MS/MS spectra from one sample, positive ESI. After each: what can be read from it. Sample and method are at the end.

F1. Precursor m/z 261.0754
261.075 | 100 = precursor; 217.085 | 57 = C13H13O3+ (loss of CO2); 233.080 | 26 = C13H13O4+ (loss of CO); 243.065 | 20 = C14H11O4+ (loss of H2O); 207.138 | 16; 215.070 | 15 = C13H11O3+ (loss of CH2O2); 205.085 | 13 = C12H13O3+ (loss of C2O2); 177.091 | 12 = C11H13O2+ (loss of C3O3); 187.075 | 10 = C12H11O2+ (loss of C2H2O3); 219.065 | 10 = C12H11O4+ (loss of C2H2O); 250.016 | 9; 161.132 | 8; 191.070 | 7 = C11H11O3+ (loss of C3H2O2); 149.096 | 7; 189.127 | 7; 121.101 | 6; 225.148 | 6; 165.091 | 6; 133.101 | 5; 95.085 | 5; 119.085 | 5; 121.028 | 5 = C7H5O2+; 242.174 | 5; 189.091 | 5 = C12H13O2+ (loss of C2O3); 55.018 | 4 = C3H3O+; 219.174 | 4; 199.075 | 4 = C13H11O2+ (loss of CH2O3); 123.117 | 4; 201.164 | 4; 218.089 | 4; 81.070 | 3 = C6H9+; 107.085 | 3; 208.141 | 3; 113.060 | 3 = C6H9O2+; 147.117 | 3; 109.101 | 3
Result: Composition C14H13O5+; not identified further. tR 3.7 min.

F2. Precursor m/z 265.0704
219.065 | 100 = C12H11O4+ (loss of CH2O2); 203.070 | 89 = C12H11O3+ (loss of CH2O3); 175.075 | 73 = C11H11O2+ (loss of C2H2O4); 265.070 | 71 = precursor; 191.070 | 56 = C11H11O3+ (loss of C2H2O3); 247.060 | 54 = C13H11O5+ (loss of H2O); 168.078 | 42; 163.075 | 26 = C10H11O2+; 209.080 | 23 = C11H13O4+ (loss of C2O2); 139.039 | 18 = C7H7O3+; 203.106 | 17; 135.080 | 16 = C9H11O+; 181.085 | 14 = C10H13O3+ (loss of C3O3); 221.081 | 14 = C12H13O4+ (loss of CO2); 119.085 | 12 = C9H11+; 83.049 | 12 = C5H7O+; 247.133 | 12; 201.054 | 11 = C12H9O3+ (loss of CH2O2 + H2O); 95.085 | 11; 86.096 | 11; 81.070 | 10 = C6H9+; 107.085 | 10; 205.121 | 9; 147.080 | 9 = C10H11O+; 109.065 | 9 = C7H9O+; 247.169 | 9; 151.075 | 9 = C9H11O2+; 133.101 | 9 = C10H13+; 121.065 | 9 = C8H9O+; 121.101 | 9; 187.111 | 8; 93.070 | 8 = C7H9+; 229.143 | 8; 153.091 | 8; 201.127 | 8; 159.117 | 7
Result: Formula only (level 4): ion C13H13O6+; adduct uncertain. tR 3.7 min.

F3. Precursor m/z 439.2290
439.229 | 100 = precursor; 395.240 | 16 = C20H36NaO6+ (loss of CO2); 381.188 | 10 = C18H30NaO7+ (loss of C3H6O); 319.187 | 9 = C17H28NaO4+; 337.198 | 9 = C17H30NaO5+; 377.229 | 7 = C20H34NaO5+ (loss of CH2O3); 237.184 | 4 = C15H25O2+; 403.208 | 3; 421.220 | 3 = C21H34NaO7+ (loss of H2O); 396.243 | 2; 367.210 | 1 = C18H32NaO6+ (loss of C3H4O2); 320.191 | 1; 382.190 | 1; 107.085 | 1 = C8H11+; 338.201 | 1; 95.085 | 1 = C7H11+; 378.233 | 1; 238.188 | 1; 121.101 | 1; 349.234 | 1 = C19H34NaO4+ (loss of C2H2O4); 255.195 | 1 = C15H27O3+; 81.070 | 1 = C6H9+; 321.202 | 1; 109.101 | 1; 163.148 | 1; 309.166 | 1; 399.170 | 1
Result: Ion C21H36NaO8+, likely [M+Na]+ of C21H36O8; structure open. tR 3.7 min.

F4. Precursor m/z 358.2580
358.258 | 100 = precursor; 258.170 | 85 = C13H24NO4+; 218.138 | 19 = C10H20NO4+; 201.112 | 14 = C10H17O4+; 101.023 | 13 = C4H5O3+; 259.173 | 8; 85.065 | 6 = C5H9O+; 145.049 | 6 = C6H9O4+; 84.081 | 5 = C5H10N+; 102.091 | 5 = C5H12NO+; 123.117 | 4 = C9H15+; 184.169 | 4 = C11H22NO+; 144.065 | 3; 81.070 | 3; 57.070 | 3; 148.039 | 2; 200.128 | 2; 83.085 | 2
Result: Ion C19H36NO5+, likely [M+H]+ of C19H35NO5; structure open. tR 3.7 min.
Ranked candidates for C19H35NO5 [M+H]+: CCCCOC(=O)CCC(=O)OCCN1C(C)(C)CC(O)CC1(C)C (in silico) 20%; CC(C)COC(=O)CCC(=O)OCCN1C(C)(C)CC(O)CC1(C)C (in silico) 3%; other 77%

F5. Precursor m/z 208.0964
108.044 | 100 = C6H6NO+; 101.060 | 66 = C5H9O2+; 84.960 | 63; 180.102 | 63 = C10H14NO2+ (loss of CO); 191.070 | 58 = C11H11O3+ (loss of NH3); 120.081 | 52 = C8H10N+ (loss of C3H4O3); 208.096 | 46 = precursor; 143.997 | 34; 55.054 | 34 = C4H7+; 122.060 | 32 = C7H8NO+ (loss of C4H6O2); 162.091 | 27 = C10H12NO+ (loss of CH2O2); 83.049 | 25 = C5H7O+; 135.117 | 23; 149.096 | 23 = C10H13O+ (loss of CHNO2); 150.091 | 21 = C9H12NO+ (loss of C2H2O2); 93.070 | 20 = C7H9+; 107.085 | 20 = C8H11+; 163.111 | 19; 191.106 | 19; 148.075 | 18 = C9H10NO+ (loss of C2H4O2); 121.101 | 17; 80.049 | 17 = C5H6N+; 102.970 | 17; 147.117 | 16; 81.070 | 16 = C6H9+; 145.101 | 15; 133.101 | 14 = C10H13+ (loss of CHNO3); 119.085 | 14 = C9H11+ (loss of C2H3NO3); 105.070 | 14 = C8H9+; 151.039 | 14 = C8H7O3+ (loss of C3H7N); 190.086 | 13 = C11H12NO2+ (loss of H2O); 95.085 | 13 = C7H11+; 125.986 | 13; 167.070 | 12 = C9H11O3+ (loss of C2H3N); 111.044 | 12 = C6H7O2+ (loss of C5H7NO); 67.054 | 11 = C5H7+
Result: Composition C11H14NO3+; not identified further. tR 3.7 min.
Ranked candidates for C11H15NO4 [M+H-H2O]+: 5-[2-formyl-5-(hydroxymethyl)pyrrol-1-yl]pentanoic acid, O=Cc1ccc(CO)n1CCCCC(=O)O (in silico) 13%; other 87%

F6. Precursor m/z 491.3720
237.185 | 100 = C15H25O2+; 255.195 | 61 = C15H27O3+; 95.085 | 32 = C7H11+; 109.101 | 28 = C8H13+; 107.085 | 28 = C8H11+; 135.117 | 24 = C10H15+; 219.174 | 23 = C15H23O+; 201.164 | 23 = C15H21+; 121.101 | 20; 81.070 | 18 = C6H9+; 159.117 | 18 = C12H15+; 161.132 | 17 = C12H17+; 119.085 | 17 = C9H11+; 191.179 | 13 = C14H23+; 145.101 | 12 = C11H13+; 163.111 | 11 = C11H15O+; 105.070 | 11 = C8H9+; 491.371 | 11 = precursor; 175.148 | 11 = C13H19+; 123.117 | 10 = C9H15+; 133.101 | 9 = C10H13+; 238.188 | 9; 93.070 | 9 = C7H9+; 151.112 | 8 = C10H15O+; 147.117 | 8 = C11H15+; 125.096 | 8 = C8H13O+; 163.148 | 8 = C12H19+; 83.085 | 8 = C6H11+; 181.122 | 8 = C11H17O2+; 177.163 | 8 = C13H21+; 85.065 | 7 = C5H9O+; 69.070 | 7 = C5H9+; 153.127 | 7 = C10H17O+; 149.132 | 6 = C11H17+; 173.132 | 6 = C13H17+; 177.127 | 6 = C12H17O+
Result: Composition C30H51O5+; not identified further. tR 3.7 min.

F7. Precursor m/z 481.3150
237.185 | 100 = C15H25O2+; 107.085 | 17 = C8H11+; 255.195 | 14 = C15H27O3+; 95.085 | 13 = C7H11+; 121.101 | 12; 181.122 | 11 = C11H17O2+; 163.148 | 11 = C12H19+; 219.174 | 11 = C15H23O+; 135.117 | 11 = C10H15+; 201.164 | 10 = C15H21+; 161.132 | 10 = C12H17+; 238.188 | 9; 109.101 | 9 = C8H13+; 81.070 | 8 = C6H9+; 163.111 | 8 = C11H15O+; 125.096 | 8 = C8H13O+; 149.132 | 8 = C11H17+; 145.101 | 7 = C11H13+; 119.085 | 7 = C9H11+; 267.174 | 7; 159.117 | 6 = C12H15+; 153.127 | 6 = C10H17O+; 191.179 | 5 = C14H23+; 175.148 | 5 = C13H19+; 285.184 | 5; 127.075 | 5 = C7H11O2+; 93.070 | 5 = C7H9+; 481.314 | 4 = precursor; 147.117 | 4 = C11H15+; 464.258 | 4; 133.101 | 4; 378.188 | 4; 463.309 | 3; 85.065 | 3; 123.117 | 3; 105.070 | 3
Result: Composition C27H45O7+; not identified further. This ion alone may not settle the call. tR 3.7 min.

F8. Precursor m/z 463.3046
445.294 | 100 = C27H41O5+ (loss of H2O); 85.065 | 88 = C5H9O+; 113.060 | 71 = C6H9O2+; 463.304 | 58 = precursor; 297.221 | 51 = C21H29O+; 303.195 | 42 = C19H27O3+; 279.210 | 35; 267.174 | 34; 409.273 | 31 = C27H37O3+ (loss of 3 H2O); 249.163 | 30 = C19H21+; 387.252 | 27 = C24H35O4+ (loss of C3H8O2); 427.283 | 26 = C27H39O4+ (loss of 2 H2O); 159.117 | 25 = C12H15+; 67.054 | 23 = C5H7+; 285.184 | 23 = C19H25O2+; 315.232 | 21 = C21H31O2+; 391.262 | 19 = C27H35O2+ (loss of H8O4); 161.132 | 16 = C12H17+; 95.049 | 16 = C6H7O+; 145.101 | 16 = C11H13+; 446.297 | 16; 133.101 | 14 = C10H13+; 121.101 | 12; 157.101 | 12 = C12H13+; 237.163 | 11 = C18H21+; 123.080 | 10 = C8H11O+; 209.132 | 10 = C16H17+; 95.085 | 10 = C7H11+; 143.106 | 10 = C8H15O2+; 81.070 | 10 = C6H9+; 119.085 | 9 = C9H11+; 171.116 | 9 = C13H15+; 107.085 | 9 = C8H11+; 207.117 | 9 = C16H15+; 223.148 | 9 = C17H19+; 195.117 | 9 = C15H15+
Result: Composition C27H43O6+; not identified further. tR 3.8 min.

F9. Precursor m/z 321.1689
163.111 | 100 = C11H15O+; 321.168 | 84 = precursor; 303.158 | 71 = C18H23O4+ (loss of H2O); 285.148 | 67 = C18H21O3+ (loss of 2 H2O); 181.122 | 65 = C11H17O2+; 267.137 | 54 = C18H19O2+ (loss of 3 H2O); 123.044 | 53 = C7H7O2+; 121.101 | 43; 257.153 | 33 = C17H21O2+ (loss of CH2O2 + H2O); 231.065 | 32; 145.101 | 29 = C11H13+; 161.096 | 28 = C11H13O+; 95.049 | 28 = C6H7O+; 141.054 | 26 = C7H9O3+; 239.143 | 26 = C17H19O+ (loss of CH6O4); 175.111 | 22 = C12H15O+; 225.127 | 19 = C16H17O+ (loss of C2H8O4); 243.138 | 16 = C16H19O2+ (loss of C2H6O3); 249.127 | 16 = C18H17O+ (loss of H8O4); 277.070 | 12; 119.085 | 12 = C9H11+; 179.106 | 11 = C11H15O2+; 221.133 | 11 = C17H17+; 303.049 | 10; 205.047 | 9; 304.162 | 8; 133.101 | 8 = C10H13+; 286.151 | 8; 193.122 | 7 = C12H17O2+; 164.115 | 7; 197.132 | 7 = C15H17+; 159.080 | 6 = C11H11O+; 99.044 | 6 = C5H7O2+; 268.141 | 6; 81.033 | 6 = C5H5O+; 275.164 | 5 = C17H23O3+ (loss of CH2O2)
Result: Ion C18H25O5+, likely [M+H]+ of C18H24O5; structure open. tR 3.8 min.
Ranked candidates for C18H24O5 [M+H]+: CC12CCC3C(CCC4(O)C(O)C(=O)C=CC34O)C1CCC2=O 4%; Tricycloalternarene L, CC(CCC(=O)O)C1=CCC2(C)OC3=C(CC12)C(=O)CCC3O 3%; Tricycloalternarene a, CC(CCC(=O)O)C1=CCC2(C)OC3=C(CC12)C(=O)C(O)CC3 3%; other 90%

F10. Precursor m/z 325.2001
325.198 | 100 = precursor; 289.179 | 32 = C18H25O3+ (loss of 2 H2O); 81.070 | 28 = C6H9+; 99.080 | 23; 137.060 | 23 = C8H9O2+; 307.190 | 22 = C18H27O4+ (loss of H2O); 109.065 | 17 = C7H9O+; 95.085 | 17 = C7H11+; 271.169 | 14 = C18H23O2+ (loss of 3 H2O); 85.065 | 13; 93.070 | 12 = C7H9+; 119.085 | 10 = C9H11+; 133.101 | 10 = C10H13+; 67.054 | 9 = C5H7+; 109.101 | 8 = C8H13+; 165.091 | 8 = C10H13O2+; 107.085 | 8 = C8H11+; 139.075 | 8 = C8H11O2+; 121.101 | 8; 191.106 | 8 = C12H15O2+; 79.054 | 7 = C6H7+; 97.065 | 7 = C6H9O+; 137.096 | 7 = C9H13O+; 175.111 | 7 = C12H15O+; 123.080 | 7 = C8H11O+; 131.085 | 7 = C10H11+; 261.185 | 6; 95.049 | 6 = C6H7O+; 105.070 | 6 = C8H9+; 91.054 | 6 = C7H7+; 147.080 | 6 = C10H11O+; 145.101 | 6 = C11H13+; 69.070 | 6 = C5H9+; 161.096 | 6 = C11H13O+; 151.075 | 6 = C9H11O2+; 135.080 | 6 = C9H11O+
Result: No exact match. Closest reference: FA 18:2;O3 ([M+H-H2O]+ 311.2217), shifted by +13.9793 (+O -H2). 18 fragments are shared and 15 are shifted. That gives C18H29O5+. The formula is firmer than the structure. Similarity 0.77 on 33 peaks. tR 3.8 min.

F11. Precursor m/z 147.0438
147.044 | 100 = precursor; 119.049 | 78 = C8H7O+ (loss of CO); 91.054 | 24 = C7H7+ (loss of C2O2); 120.052 | 5; 119.085 | 4; 105.070 | 3; 118.065 | 3; 129.070 | 3; 123.964 | 2
Result: Composition C9H7O2+; not identified further. tR 3.8 min.

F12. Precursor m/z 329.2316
125.096 | 100 = C8H13O+; 293.211 | 19 = C18H29O3+ (loss of 2 H2O); 275.200 | 18 = C18H27O2+ (loss of 3 H2O); 107.085 | 13 = C8H11+; 81.070 | 10 = C6H9+; 95.085 | 9 = C7H11+; 55.018 | 8 = C3H3O+; 109.101 | 8 = C8H13+; 83.049 | 7 = C5H7O+; 121.101 | 6; 67.054 | 6 = C5H7+; 93.070 | 6 = C7H9+; 145.101 | 6 = C11H13+; 133.101 | 6 = C10H13+; 119.085 | 6 = C9H11+; 69.070 | 6 = C5H9+; 79.054 | 6 = C6H7+; 147.117 | 5 = C11H15+; 311.226 | 5; 131.085 | 5 = C10H11+; 83.085 | 5 = C6H11+; 97.101 | 5 = C7H13+; 135.117 | 5 = C10H15+; 149.096 | 5 = C10H13O+; 105.070 | 5 = C8H9+; 189.163 | 5; 126.099 | 5; 261.099 | 5; 97.065 | 5 = C6H9O+; 189.112 | 4 = C9H17O4+; 95.049 | 4 = C6H7O+; 159.117 | 4; 113.096 | 4; 55.054 | 4; 85.065 | 4; 257.189 | 3
Result: Composition C18H33O5+; not identified further. tR 3.9 min.

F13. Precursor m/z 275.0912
257.080 | 100 = C15H13O4+ (loss of H2O); 275.091 | 46 = precursor; 229.085 | 21 = C14H13O3+ (loss of CH2O2); 151.039 | 18 = C8H7O3+; 239.070 | 12 = C15H11O3+ (loss of 2 H2O); 201.091 | 12 = C13H13O2+ (loss of C2H2O3); 221.153 | 10; 258.084 | 8; 211.075 | 8 = C14H11O2+ (loss of CH2O2 + H2O); 193.158 | 8; 95.085 | 6 = C7H11+; 239.163 | 6; 213.091 | 5 = C14H13O2+ (loss of CH2O3); 198.067 | 5; 113.096 | 5; 99.080 | 4; 197.059 | 4 = C13H9O2+ (loss of C2H6O3); 81.070 | 4 = C6H9+; 133.101 | 4; 119.085 | 4; 161.132 | 4; 175.148 | 4; 223.169 | 4; 109.101 | 4; 231.101 | 4; 105.070 | 4; 147.117 | 3; 79.054 | 3; 215.070 | 3; 71.085 | 3; 129.054 | 3; 69.033 | 3; 85.101 | 3; 93.070 | 3; 67.054 | 3; 155.106 | 3
Result: Composition C15H15O5+; not identified further. Class: Benzopyrans. tR 3.9 min.

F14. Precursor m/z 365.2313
329.210 | 100 = C21H29O3+ (loss of 2 H2O); 189.163 | 76 = C14H21+; 347.221 | 61 = C21H31O4+ (loss of H2O); 123.044 | 45 = C7H7O2+; 172.096 | 44; 121.101 | 43; 141.054 | 36 = C7H9O3+; 109.101 | 35 = C8H13+; 311.200 | 33 = C21H27O2+ (loss of 3 H2O); 119.085 | 32 = C9H11+; 147.117 | 28 = C11H15+; 347.182 | 27; 95.049 | 27 = C6H7O+; 221.117 | 23 = C13H17O3+; 187.148 | 22 = C14H19+; 145.101 | 19 = C11H13+; 133.101 | 18 = C10H13+; 243.138 | 16; 95.085 | 15 = C7H11+; 105.070 | 15 = C8H9+; 330.214 | 14; 81.070 | 14 = C6H9+; 365.230 | 12 = precursor; 293.189 | 12 = C21H25O+ (loss of H8O4); 207.174 | 12 = C14H23O+; 225.127 | 11; 107.085 | 11 = C8H11+; 249.148 | 11 = C15H21O3+; 203.106 | 11 = C13H15O2+; 127.112 | 10 = C8H15O+; 231.138 | 10 = C15H19O2+; 348.224 | 10; 201.164 | 9 = C15H21+; 159.117 | 9 = C12H15+; 261.148 | 8 = C16H21O3+; 93.070 | 8 = C7H9+
Result: Composition C21H33O5+; not identified further. tR 3.9 min.

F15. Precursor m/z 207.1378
207.137 | 100 = precursor; 161.132 | 51 = C12H17+ (loss of CH2O2); 189.127 | 27 = C13H17O+ (loss of H2O); 147.117 | 17 = C11H15+ (loss of C2H4O2); 105.070 | 12 = C8H9+; 107.085 | 9 = C8H11+; 119.085 | 9 = C9H11+ (loss of C4H8O2); 108.044 | 8; 81.070 | 8 = C6H9+; 133.101 | 7 = C10H13+ (loss of C3H6O2); 189.163 | 6; 180.101 | 6; 159.117 | 6 = C12H15+ (loss of CH4O2); 93.070 | 5 = C7H9+; 101.060 | 5 = C5H9O2+; 147.080 | 5 = C10H11O+ (loss of C3H8O); 120.081 | 4; 161.096 | 4 = C11H13O+ (loss of C2H6O); 171.116 | 4 = C13H15+ (loss of 2 H2O); 69.070 | 4 = C5H9+; 109.101 | 4 = C8H13+ (loss of C5H6O2); 95.085 | 4 = C7H11+; 55.054 | 3 = C4H7+; 149.096 | 3 = C10H13O+ (loss of C3H6O); 145.101 | 3 = C11H13+ (loss of C2H6O2); 162.136 | 3; 84.960 | 3; 122.060 | 3; 91.054 | 3 = C7H7+; 135.044 | 3 = C8H7O2+ (loss of C5H12); 99.044 | 2 = C5H7O2+; 143.085 | 2 = C11H11+ (loss of C2H8O2); 83.049 | 2 = C5H7O+; 97.065 | 2; 162.090 | 2; 177.088 | 2
Result: Composition C13H19O2+; not identified further. tR 3.9 min.

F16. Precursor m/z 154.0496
112.039 | 100 = C5H6NO2+ (loss of C2H2O); 154.050 | 37 = precursor; 111.080 | 20; 135.080 | 20; 137.023 | 14 = C7H5O3+ (loss of NH3); 125.096 | 13; 126.091 | 10; 107.085 | 10; 84.081 | 10; 93.070 | 9; 115.039 | 9 = C5H7O3+ (loss of C2HN); 127.039 | 9 = C6H7O3+ (loss of HCN); 79.054 | 8 = C6H7+ (loss of CHNO3); 55.018 | 7 = C3H3O+ (loss of C4H5NO2); 97.028 | 7 = C5H5O2+ (loss of C2H3NO); 95.049 | 7 = C6H7O+ (loss of CHNO2); 95.085 | 6; 81.070 | 6; 109.028 | 6 = C6H5O2+ (loss of CH3NO); 113.023 | 6 = C5H5O3+ (loss of C2H3N); 67.054 | 5 = C5H7+ (loss of C2HNO3); 109.065 | 5; 109.101 | 5; 71.013 | 5 = C3H3O2+ (loss of C4H5NO); 126.055 | 5 = C6H8NO2+ (loss of CO); 136.084 | 4; 84.044 | 4 = C4H6NO+ (loss of C3H2O2); 107.049 | 4; 58.065 | 4; 136.039 | 4; 85.028 | 4; 113.042 | 4; 137.059 | 4; 112.083 | 4; 83.049 | 3; 69.033 | 3
Result: Composition C7H8NO3+; not identified further. tR 3.9 min.

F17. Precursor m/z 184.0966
184.096 | 100 = precursor; 139.075 | 42 = C8H11O2+ (loss of CH3NO); 125.060 | 32 = C7H9O2+ (loss of C2H5NO); 167.070 | 24 = C9H11O3+ (loss of NH3); 166.085 | 10 = C9H12NO2+ (loss of H2O); 142.050 | 8 = C6H8NO3+ (loss of C3H6); 123.044 | 7 = C7H7O2+ (loss of C2H7NO); 165.091 | 6; 111.044 | 6 = C6H7O2+ (loss of C3H7NO); 97.065 | 6 = C6H9O+ (loss of C3H5NO2); 157.086 | 6 = C8H13O3+ (loss of HCN); 72.081 | 5 = C4H10N+; 93.070 | 4 = C7H9+ (loss of C2H5NO3); 121.065 | 4 = C8H9O+ (loss of CH5NO2); 83.049 | 4 = C5H7O+; 142.086 | 4 = C7H12NO2+ (loss of C2H2O); 81.070 | 3 = C6H9+; 100.076 | 3 = C5H10NO+ (loss of C4H4O2); 95.085 | 3 = C7H11+ (loss of C2H3NO3); 123.080 | 3 = C8H11O+ (loss of CH3NO2); 111.080 | 3 = C7H11O+ (loss of C2H3NO2); 125.023 | 3 = C6H5O3+ (loss of C3H9N); 55.054 | 3 = C4H7+; 121.101 | 3; 124.076 | 3 = C7H10NO+ (loss of C2H4O2); 95.049 | 2 = C6H7O+ (loss of C3H7NO2); 119.085 | 2; 67.054 | 2 = C5H7+; 109.101 | 2 = C8H13+ (loss of CHNO3); 140.079 | 2; 167.106 | 2; 137.096 | 2; 107.049 | 2 = C7H7O+ (loss of C2H7NO2); 100.039 | 2 = C4H6NO2+ (loss of C5H8O); 139.111 | 2; 57.070 | 2
Result: Ion C9H14NO3+, likely [M+H]+ of C9H13NO3; structure open. tR 3.9 min.
Ranked candidates for C9H13NO3 [M+H]+: 3-Aipta, CC(=O)C1=C(O)C(C(C)C)NC1=O 20%; other 80%

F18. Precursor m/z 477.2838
459.273 | 100 = C27H39O6+ (loss of H2O); 85.065 | 80 = C5H9O+; 113.060 | 75 = C6H9O2+; 317.174 | 44 = C19H25O4+; 477.285 | 42 = precursor; 401.231 | 33 = C24H33O5+ (loss of C3H8O2); 441.263 | 28 = C27H37O5+ (loss of 2 H2O); 299.164 | 22 = C19H23O3+; 67.054 | 21 = C5H7+; 293.189 | 20; 95.049 | 19 = C6H7O+; 460.278 | 19; 329.212 | 17 = C21H29O3+; 311.200 | 17 = C21H27O2+; 281.153 | 17; 423.252 | 14 = C27H35O4+ (loss of 3 H2O); 263.143 | 12; 123.080 | 10 = C8H11O+; 383.221 | 10 = C24H31O4+ (loss of C3H10O3); 95.085 | 9 = C7H11+; 265.195 | 9 = C20H25+; 253.159 | 9 = C18H21O+; 125.096 | 8 = C8H13O+; 405.241 | 8 = C27H33O3+ (loss of H8O4); 235.148 | 8 = C18H19+; 283.206 | 8 = C20H27O+; 135.081 | 7 = C9H11O+; 157.101 | 7 = C12H13+; 57.070 | 6 = C4H9+; 271.169 | 6 = C18H23O2+; 81.070 | 6 = C6H9+; 159.116 | 6 = C12H15+; 55.018 | 6 = C3H3O+; 402.235 | 6; 107.085 | 6 = C8H11+; 131.070 | 6 = C6H11O3+
Result: Composition C27H41O7+; not identified further. tR 3.9 min.

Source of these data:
Sample origin: Alternaria
MS platform: Q Exactive
Study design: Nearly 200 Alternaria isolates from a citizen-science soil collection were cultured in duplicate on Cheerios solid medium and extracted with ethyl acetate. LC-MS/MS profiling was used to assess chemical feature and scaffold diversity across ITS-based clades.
Material: fungal culture extract
Time: 3 weeks
Extract: ethyl acetate
Method: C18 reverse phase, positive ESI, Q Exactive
Dataset: Chemical and Genetic Fungal Diversity
